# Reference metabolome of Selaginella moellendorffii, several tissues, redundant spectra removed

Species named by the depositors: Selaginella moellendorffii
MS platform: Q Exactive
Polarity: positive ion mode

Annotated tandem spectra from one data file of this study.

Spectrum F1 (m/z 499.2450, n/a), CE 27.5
(67.0551, 11), (70.0660, 16), (72.0816, 319) = C4H10N+, (89.1080, 278) = C4H13N2+, (115.0870, 12), (135.0440, 11), (145.0283, 29), (163.0390, 999) = C9H7O3+, (170.0961, 14), (186.0918, 16),
(189.0915, 26), (191.0703, 14), (207.1017, 267) = C12H15O3+, (234.1125, 216) = C13H16NO3+, (249.1121, 71) = C14H17O4+, (251.1389, 830) = C13H19N2O3+, (499.2420, 147) = precursor
Assignment: Ion formula C27H35N2O7+; adduct and structure open.

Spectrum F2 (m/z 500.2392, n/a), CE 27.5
(72.0816, 178), (75.0925, 35), (112.1128, 33), (119.0859, 39), (120.0894, 10), (127.0393, 10), (129.1388, 50), (146.1655, 51), (155.1180, 30), (163.0390, 331) = C9H7O3+,
(178.0264, 101), (193.0497, 767) = C10H9O4+, (218.0813, 154), (220.0969, 557) = C12H14NO3+, (233.1547, 24), (234.1571, 43), (237.1227, 17), (264.1226, 26) = C14H18NO4+, (291.1697, 61), (308.1974, 71) = C16H26N3O3+,
(338.2081, 23) = C17H28N3O4+, (500.2391, 999) = precursor
Assignment: Level 3: related to the [M+H]+ ion of Caffeoyl,feruloyl-spermidine, COc1cc(C=CC(=O)NCCCCNCCCNC(=O)C=Cc2ccc(O)c(O)c2)ccc1O, with +O (+15.9949 Da). 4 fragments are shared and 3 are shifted. So [M+H]+ of C26H33N3O7. The formula is firmer than the structure.

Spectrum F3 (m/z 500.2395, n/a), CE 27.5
(70.0660, 65) = C4H8N+, (72.0816, 114) = C4H10N+, (84.0815, 63) = C5H10N+, (110.0969, 32) = C7H12N+, (112.1123, 28), (113.0711, 24), (129.1388, 19), (135.0443, 23), (145.0282, 37) = C9H5O2+, (146.1654, 23),
(153.0545, 23), (155.1178, 125) = C8H15N2O+, (163.0390, 650) = C9H7O3+, (172.1443, 27), (178.0257, 20), (193.0495, 164) = C10H9O4+, (198.1241, 22), (220.0968, 772) = C12H14NO3+, (264.1231, 19), (291.1708, 22),
(468.2129, 36) = C25H30N3O6+ (CH4O lost), (500.2393, 999) = precursor
Assignment: Likely formula C26H33N3O7 ([M+H]+, ion C26H34N3O7+).
Possible structures for C26H33N3O7 [M+H]+ (probability): COc1c(O)ccc(C=CC(=O)NCCCCNCCCNC(=O)C=Cc2ccc(O)c(O)c2)c1O (in silico): 0.08; COc1cc(C=CC(=O)NCCCCNCCCNC(=O)C=Cc2ccc(O)c(O)c2)cc(O)c1O (in silico): 0.04; not listed: 0.88
